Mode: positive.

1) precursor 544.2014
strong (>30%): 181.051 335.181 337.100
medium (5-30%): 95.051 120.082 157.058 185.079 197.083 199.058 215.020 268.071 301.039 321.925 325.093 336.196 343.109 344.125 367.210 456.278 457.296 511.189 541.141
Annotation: The ion is C24H34NO13+. Confidence 0.91. Observed at 198 s.
Annotated peaks: 181.051: C9H9O4+ | 185.079: C9H13O4+ | 215.020: C8H7O7+ | 301.039: C8H13O12+ | 325.093: C15H17O8+ | 336.196: C22H26NO2+ | 367.210: C20H31O6+

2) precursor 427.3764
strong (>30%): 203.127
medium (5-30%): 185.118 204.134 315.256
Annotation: The ion is C26H51O4+. Confidence 0.97. Observed at 552 s.
Annotated peaks: 185.118: C10H17O3+ | 203.127: C10H19O4+
Chance of each structure for C26H50O4 [M+H]+: Dioctyl sebacate, CCCCCCCCOC(=O)CCCCCCCCC(=O)OCCCCCCCC, p=0.30 | bis (2ethylhexyl) sebacate, CCCCC(CC)COC(=O)CCCCCCCCC(=O)OCC(CC)CCCC, p=0.10 | other, p=0.60

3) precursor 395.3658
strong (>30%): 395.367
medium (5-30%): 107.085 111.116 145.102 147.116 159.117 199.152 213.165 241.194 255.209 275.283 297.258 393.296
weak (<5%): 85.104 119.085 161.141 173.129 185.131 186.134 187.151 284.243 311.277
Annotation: The ion is C29H47+. Confidence 0.92. Observed at 509 s.
Annotated peaks: 107.085: C8H11+ | 111.116: C8H15+ | 119.085: C9H11+ | 145.102: C11H13+ | 147.116: C11H15+ | 159.117: C12H15+ | 185.131: C14H17+ | 213.165: C16H21+ | 241.194: C18H25+ | 255.209: C19H27+ | 297.258: C22H33+ loss of C7H14 | 395.367: C29H47+ precursor

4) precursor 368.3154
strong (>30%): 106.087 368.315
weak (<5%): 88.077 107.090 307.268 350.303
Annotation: The ion is C22H42NO3+. Confidence 1.00. Observed at 386 s.
Annotated peaks: 88.077: C4H10NO+ | 106.087: C4H12NO2+ | 350.303: C22H40NO2+ loss of H2O | 368.315: C22H42NO3+ precursor

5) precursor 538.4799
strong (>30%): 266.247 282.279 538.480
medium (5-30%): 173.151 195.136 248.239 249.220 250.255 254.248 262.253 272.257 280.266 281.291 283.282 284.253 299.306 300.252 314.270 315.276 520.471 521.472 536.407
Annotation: The ion is C33H64NO4+. Confidence 0.99. Observed at 506 s.
Annotated peaks: 248.239: C17H30N+ | 249.220: C17H29O+ | 250.255: C17H32N+ | 254.248: C16H32NO+ | 262.253: C18H32N+ | 266.247: C17H32NO+ | 272.257: C16H34NO2+ | 282.279: C18H36NO+ | 300.252: C17H34NO3+ | 314.270: C18H36NO3+ | 520.471: C33H62NO3+ loss of H2O | 538.480: C33H64NO4+ precursor

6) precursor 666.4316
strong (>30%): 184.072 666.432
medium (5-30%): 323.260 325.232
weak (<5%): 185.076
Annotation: The ion is C33H65NO10P+. Likely class: Glycerophospholipids. Confidence 0.96. Observed at 387 s.
Annotated peaks: 184.072: C5H15NO4P+ | 666.432: C33H65NO10P+ precursor

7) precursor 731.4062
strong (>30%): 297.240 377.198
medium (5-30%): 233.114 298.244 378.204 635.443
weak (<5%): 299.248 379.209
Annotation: The ion is C32H68NaO12S2+. Likely class: Organic sulfuric acids and derivatives. Confidence 0.95. Observed at 350 s.
Chance of each structure for C16H34O6S [2M+Na]+: 2-(2-dodecoxyethoxy)ethyl hydrogen sulfate, CCCCCCCCCCCCOCCOCCOS(=O)(=O)O, p=0.30 | other, p=0.70

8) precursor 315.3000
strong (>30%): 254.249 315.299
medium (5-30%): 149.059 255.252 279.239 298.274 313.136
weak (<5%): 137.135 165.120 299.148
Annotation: The ion is C18H39N2O2+. This ion alone may not settle the call. Confidence 0.91. Observed at 313 s.
Annotated peaks: 254.249: C16H32NO+ loss of C2H7NO | 298.274: C18H36NO2+ loss of NH3 | 315.299: C18H39N2O2+ precursor

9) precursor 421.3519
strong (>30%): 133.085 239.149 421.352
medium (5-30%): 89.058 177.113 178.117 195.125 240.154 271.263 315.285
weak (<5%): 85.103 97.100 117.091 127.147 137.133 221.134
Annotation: Level 3: related to the [M+H]+ ion of Laureth-5, CCCCCCCCCCCCOCCOCCOCCOCCOCCO, with +CH2 (+14.0157 Da). So [M+H]+ of C23H48O6. The link is tentative. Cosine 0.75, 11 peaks. Observed at 424 s.
Annotated peaks: 97.100: C7H13+ | 117.091: C6H13O2+ | 127.147: C9H19+ | 239.149: C10H23O6+ | 421.352: C23H49O6+ precursor

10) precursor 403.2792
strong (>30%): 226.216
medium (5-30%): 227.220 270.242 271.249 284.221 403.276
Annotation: Best ion formula, uncertain: C20H39N2O6+. Confidence 0.67. Observed at 269 s.
Annotated peaks: 226.216: C14H28NO+ | 270.242: C16H32NO2+ | 284.221: C16H30NO3+ | 403.276: C20H39N2O6+ precursor

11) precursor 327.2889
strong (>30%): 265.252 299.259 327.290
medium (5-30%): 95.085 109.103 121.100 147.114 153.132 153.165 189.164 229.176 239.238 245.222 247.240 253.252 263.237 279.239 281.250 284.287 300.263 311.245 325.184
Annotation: The ion is C20H39O3+. Confidence 0.93. Observed at 472 s.
Annotated peaks: 95.085: C7H11+ | 153.165: C11H21+ | 239.238: C16H31O+ loss of C4H8O2 | 253.252: C17H33O+ loss of C3H6O2 | 263.237: C18H31O+ loss of C2H8O2 | 265.252: C18H33O+ loss of C2H6O2 | 299.259: C18H35O3+ loss of C2H4 | 327.290: C20H39O3+ precursor
Chance of each structure for C20H38O3 [M+H]+: ethyl 8-(3-octyloxiran-2-yl)octanoate, CCCCCCCCC1OC1CCCCCCCC(=O)OCC, p=0.07 | ethyl 3-oxooctadecanoate, CCCCCCCCCCCCCCCC(=O)CC(=O)OCC, p=0.04 | ethyl 8-oxooctadecanoate, CCCCCCCCCCC(=O)CCCCCCC(=O)OCC, p=0.04 | other, p=0.85

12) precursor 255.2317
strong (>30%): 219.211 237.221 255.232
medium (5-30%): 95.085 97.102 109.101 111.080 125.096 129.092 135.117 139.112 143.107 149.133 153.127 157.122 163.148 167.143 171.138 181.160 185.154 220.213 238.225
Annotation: Tentative: FA 16:1 (C16H30O2, [M+H]+). The chain is known only by its carbons and double bonds. Observed at 433 s.
Annotated peaks: 95.085: C7H11+ | 97.102: C7H13+ | 109.101: C8H13+ | 111.080: C7H11O+ | 125.096: C8H13O+ | 129.092: C7H13O2+ | 135.117: C10H15+ | 139.112: C9H15O+ | 143.107: C8H15O2+ | 153.127: C10H17O+ | 157.122: C9H17O2+ loss of C7H14 | 167.143: C11H19O+ loss of C5H12O | 171.138: C10H19O2+ loss of C6H12 | 181.160: C12H21O+ loss of C4H10O | 185.154: C11H21O2+ loss of C5H10 | 219.211: C16H27+ loss of 2 H2O | 237.221: C16H29O+ loss of H2O | 255.232: C16H31O2+ precursor

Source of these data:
Organism: Homo sapiens
Mass spectrometer: maXis
Preparation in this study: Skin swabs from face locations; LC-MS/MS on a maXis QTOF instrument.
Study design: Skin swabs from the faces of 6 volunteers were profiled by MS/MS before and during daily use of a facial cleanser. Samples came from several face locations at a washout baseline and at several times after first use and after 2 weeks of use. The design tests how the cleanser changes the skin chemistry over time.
Material: facial skin swab
Treatment: Colgate facial cleanser
Time: day 14, 88 hours after use
Data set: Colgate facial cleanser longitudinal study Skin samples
